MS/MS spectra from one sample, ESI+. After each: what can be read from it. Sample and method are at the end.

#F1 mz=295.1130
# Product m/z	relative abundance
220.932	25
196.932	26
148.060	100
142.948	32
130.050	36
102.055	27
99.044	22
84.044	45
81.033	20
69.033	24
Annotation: Ion formula C10H19N2O8+; adduct and structure open. Class: Carboxylic acids and derivatives. Retention 92 s.

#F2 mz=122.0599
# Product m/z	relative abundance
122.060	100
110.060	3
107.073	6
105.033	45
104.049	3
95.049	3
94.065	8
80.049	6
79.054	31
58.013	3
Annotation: Ion formula C7H8NO+; adduct and structure open. Retention 43 s.

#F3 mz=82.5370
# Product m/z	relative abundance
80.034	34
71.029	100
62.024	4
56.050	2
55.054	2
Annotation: No annotation. Retention 72 s.

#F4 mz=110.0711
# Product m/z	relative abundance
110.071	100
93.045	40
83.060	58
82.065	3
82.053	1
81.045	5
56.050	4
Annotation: Ion formula C5H8N3+; adduct and structure open. Retention 83 s.

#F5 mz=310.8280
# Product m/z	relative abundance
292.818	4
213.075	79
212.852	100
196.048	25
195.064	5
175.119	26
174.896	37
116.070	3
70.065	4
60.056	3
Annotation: No annotation. Retention 82 s.

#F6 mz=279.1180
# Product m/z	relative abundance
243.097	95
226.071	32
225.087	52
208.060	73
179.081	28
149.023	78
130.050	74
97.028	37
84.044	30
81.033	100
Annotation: Likely formula C10H18N2O7 ([M+H]+, ion C10H19N2O7+). Class: Carboxylic acids and derivatives. Retention 100 s.

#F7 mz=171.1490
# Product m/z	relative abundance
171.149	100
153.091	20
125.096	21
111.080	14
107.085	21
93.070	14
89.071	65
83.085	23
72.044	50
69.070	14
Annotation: Likely formula C9H18N2O ([M+H]+, ion C9H19N2O+). Retention 60 s.
Structure candidates for C9H18N2O [M+H]+, most likely first: 3-Cyclohexyl-1,1-dimethylurea, CN(C)C(=O)NC1CCCCC1 0.35; N,N,4,4,6-pentamethyl-5,6-dihydro-1,3-oxazin-2-amine, CC1CC(C)(C)N=C(N(C)C)O1 0.03; none of these 0.62

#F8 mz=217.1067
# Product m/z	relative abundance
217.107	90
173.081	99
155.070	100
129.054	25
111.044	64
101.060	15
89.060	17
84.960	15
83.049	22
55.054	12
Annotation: Ion formula C10H17O5+; adduct and structure open. Retention 74 s.

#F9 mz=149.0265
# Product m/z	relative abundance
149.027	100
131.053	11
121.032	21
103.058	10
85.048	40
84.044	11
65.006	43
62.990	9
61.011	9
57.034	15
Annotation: Ion formula C5H9O3S+; adduct and structure open. Retention 95 s.

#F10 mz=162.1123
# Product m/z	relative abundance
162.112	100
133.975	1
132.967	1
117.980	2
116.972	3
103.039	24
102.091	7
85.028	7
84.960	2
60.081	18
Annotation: Ion formula C7H16NO3+; adduct and structure open. Class: Organonitrogen compounds. Retention 96 s.

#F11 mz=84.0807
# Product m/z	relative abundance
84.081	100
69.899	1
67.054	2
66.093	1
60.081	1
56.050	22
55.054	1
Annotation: Ion formula C5H10N+; adduct and structure open. Retention 77 s.

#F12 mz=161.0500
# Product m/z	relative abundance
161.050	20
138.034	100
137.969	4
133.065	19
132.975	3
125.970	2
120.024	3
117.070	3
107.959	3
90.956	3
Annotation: No annotation. Retention 53 s.

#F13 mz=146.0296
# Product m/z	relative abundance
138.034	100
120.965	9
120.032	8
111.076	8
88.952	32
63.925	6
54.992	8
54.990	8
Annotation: No confident match or formula. Retention 72 s.

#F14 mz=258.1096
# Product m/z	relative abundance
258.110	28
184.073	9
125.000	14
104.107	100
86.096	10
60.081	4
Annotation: Putatively Glycero-3-phosphocholine (C8H21NO6P, [M]+): C[N+](C)(C)CCOP(=O)(O)OCC(O)CO. Compound class: Glycerophospholipids. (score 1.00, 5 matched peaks). Retention 89 s.

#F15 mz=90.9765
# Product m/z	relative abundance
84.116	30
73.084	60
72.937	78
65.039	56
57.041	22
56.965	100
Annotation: No annotation. Retention 41 s.

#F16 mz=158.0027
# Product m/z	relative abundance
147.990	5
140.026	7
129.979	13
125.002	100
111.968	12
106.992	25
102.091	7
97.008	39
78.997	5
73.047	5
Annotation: Unassigned. Retention 43 s.

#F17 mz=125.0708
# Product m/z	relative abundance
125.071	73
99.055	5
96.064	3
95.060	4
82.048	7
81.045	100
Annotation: Ion formula C6H9N2O+; adduct and structure open. Retention 72 s.

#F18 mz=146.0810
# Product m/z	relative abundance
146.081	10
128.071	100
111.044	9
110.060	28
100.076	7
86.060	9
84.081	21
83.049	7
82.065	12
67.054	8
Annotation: Likely formula C6H11NO3 ([M+H]+, ion C6H12NO3+). Retention 111 s.

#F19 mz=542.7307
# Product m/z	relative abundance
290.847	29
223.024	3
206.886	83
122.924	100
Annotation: No confident match or formula. Retention 79 s.

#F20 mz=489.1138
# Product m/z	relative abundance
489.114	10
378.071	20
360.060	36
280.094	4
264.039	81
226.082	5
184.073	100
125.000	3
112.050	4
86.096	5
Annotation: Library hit: Citicoline; C14H27N4O11P2; [M]+; C[N+](C)(C)CCOP(=O)(O)OP(=O)(O)OCC1OC(n2ccc(N)nc2=O)C(O)C1O. Class: Pyrimidine nucleotides. Retention 107 s.

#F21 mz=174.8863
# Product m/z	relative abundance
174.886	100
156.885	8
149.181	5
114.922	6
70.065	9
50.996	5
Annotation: Unassigned. Retention 80 s.

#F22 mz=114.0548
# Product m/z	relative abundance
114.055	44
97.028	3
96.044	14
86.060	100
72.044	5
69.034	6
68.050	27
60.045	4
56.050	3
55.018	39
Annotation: Ion formula C5H8NO2+; adduct and structure open. Retention 94 s.

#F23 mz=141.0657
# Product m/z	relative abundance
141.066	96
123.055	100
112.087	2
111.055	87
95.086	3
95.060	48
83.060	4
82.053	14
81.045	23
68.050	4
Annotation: Ion formula C6H9N2O2+; adduct and structure open. Retention 84 s.

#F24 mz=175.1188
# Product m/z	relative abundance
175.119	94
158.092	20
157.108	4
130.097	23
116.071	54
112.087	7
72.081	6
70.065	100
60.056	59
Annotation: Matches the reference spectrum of Arginine. Formula C6H14N4O2, ion [M+H]+, structure N=C(N)NCCCC(N)C(=O)O. Class: Organic acids and derivatives / Carboxylic acids and derivatives. Retention 81 s.

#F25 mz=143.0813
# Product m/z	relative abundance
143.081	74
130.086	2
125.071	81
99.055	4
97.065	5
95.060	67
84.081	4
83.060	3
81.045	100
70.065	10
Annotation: Likely formula C6H10N2O2 ([M+H]+, ion C6H11N2O2+). Retention 107 s.

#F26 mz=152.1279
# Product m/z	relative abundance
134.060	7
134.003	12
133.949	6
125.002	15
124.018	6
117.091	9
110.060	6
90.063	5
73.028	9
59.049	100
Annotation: Likely formula C6H14O3 ([M+NH4]+, ion C6H18NO3+). Class: Organooxygen compounds. Retention 42 s.
Structure candidates for C6H14O3 [M+NH4]+, most likely first: 1,1'-oxydi-2-propanol, CC(O)COCC(C)O 0.07; Diglyme, COCCOCCOC 0.04; none of these 0.89

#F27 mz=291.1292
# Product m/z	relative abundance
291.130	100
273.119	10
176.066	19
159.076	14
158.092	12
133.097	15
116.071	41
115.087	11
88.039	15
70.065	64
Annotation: Putatively Argininosuccinic acid (C10H18N4O6, [M+H]+): C(CC(=O)O)(NC(=N)NCCCC(N)C(=O)O)C(=O)O. Belongs to Carboxylic acids and derivatives. Retention 95 s.

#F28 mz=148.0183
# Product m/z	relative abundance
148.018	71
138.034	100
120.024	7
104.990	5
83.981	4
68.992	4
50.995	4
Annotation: Unassigned. Retention 51 s.

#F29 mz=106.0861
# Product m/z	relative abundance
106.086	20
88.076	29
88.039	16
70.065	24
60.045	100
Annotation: Likely formula C4H11NO2 ([M+H]+, ion C4H12NO2+). Retention 85 s.
Structure candidates for C4H11NO2 [M+H]+, most likely first: Diethanolamine, OCCNCCO 0.13; none of these 0.87

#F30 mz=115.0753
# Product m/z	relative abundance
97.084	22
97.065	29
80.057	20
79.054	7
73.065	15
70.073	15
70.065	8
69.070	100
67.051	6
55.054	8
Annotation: Likely formula C6H10O2 ([M+H]+, ion C6H11O2+). Class: Lactones. Retention 54 s.

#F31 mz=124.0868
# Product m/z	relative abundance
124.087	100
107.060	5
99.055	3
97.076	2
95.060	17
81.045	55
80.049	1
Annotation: Ion formula C6H10N3+; adduct and structure open. Retention 71 s.

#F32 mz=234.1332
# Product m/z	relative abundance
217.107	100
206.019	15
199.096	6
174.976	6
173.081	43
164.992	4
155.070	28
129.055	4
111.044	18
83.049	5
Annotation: Ion formula C10H20NO5+; adduct and structure open. Retention 41 s.

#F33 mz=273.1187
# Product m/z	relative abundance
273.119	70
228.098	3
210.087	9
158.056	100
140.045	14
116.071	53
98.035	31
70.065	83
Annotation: Ion formula C10H17N4O5+; adduct and structure open. Class: Carboxylic acids and derivatives. Retention 96 s.

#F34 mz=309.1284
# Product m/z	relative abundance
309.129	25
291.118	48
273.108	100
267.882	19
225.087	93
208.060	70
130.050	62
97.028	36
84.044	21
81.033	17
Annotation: Likely formula C11H20N2O8 ([M+H]+, ion C11H21N2O8+). Class: Carboxylic acids and derivatives. Retention 101 s.
Structure candidates for C11H20N2O8 [M+H]+, most likely first: NC(=O)CCC(NCC(=O)C(O)C(O)C(O)CO)C(=O)O 0.45; NC(=O)CCC(NC(C=O)C(O)C(O)C(O)CO)C(=O)O (in silico) 0.03; none of these 0.52

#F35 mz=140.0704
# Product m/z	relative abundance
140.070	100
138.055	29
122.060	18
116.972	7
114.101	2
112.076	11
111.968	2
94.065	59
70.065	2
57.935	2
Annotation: Ion formula C7H10NO2+; adduct and structure open. Retention 111 s.

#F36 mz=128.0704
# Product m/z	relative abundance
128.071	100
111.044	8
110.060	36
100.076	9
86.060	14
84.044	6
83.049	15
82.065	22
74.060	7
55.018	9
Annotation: Ion formula C6H10NO2+; adduct and structure open. Retention 111 s.

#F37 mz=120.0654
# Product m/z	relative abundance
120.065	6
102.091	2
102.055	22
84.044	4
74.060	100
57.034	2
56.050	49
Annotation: Likely formula C4H9NO3 ([M+H]+, ion C4H10NO3+). Class: Carboxylic acids and derivatives. Retention 88 s.
Structure candidates for C4H9NO3 [M+H]+, most likely first: threonine, CC(O)C(N)C(=O)O 0.12; none of these 0.88

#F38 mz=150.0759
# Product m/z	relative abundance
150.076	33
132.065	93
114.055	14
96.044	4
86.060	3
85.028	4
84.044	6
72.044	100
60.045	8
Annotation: Likely formula C5H11NO4 ([M+H]+, ion C5H12NO4+). Class: Organooxygen compounds. Retention 84 s.
Structure candidates for C5H11NO4 [M+H]+, most likely first: 3-amino-5-(hydroxymethyl)oxolane-2,4-diol, NC1C(O)OC(CO)C1O 0.16; 4-amino-4-deoxy-arabinopyranose, NC1COC(O)C(O)C1O 0.10; 3-amino-2,4,5-trihydroxypentanal, NC(C(O)C=O)C(O)CO 0.10; 2-amino-3,4,5-trihydroxypentanal, NC(C=O)C(O)C(O)CO 0.06; 5-iminopentane-1,2,3,4-tetrol, N=CC(O)C(O)C(O)CO 0.04; none of these 0.54

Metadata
Sample origin: Komagataella phaffii
Acquired on: Q Exactive HF
Sample metadata: method: reverse phase, positive mode, DDA, Q Exactive HF
Study: Komagataella phaffii metabolites RP ACN
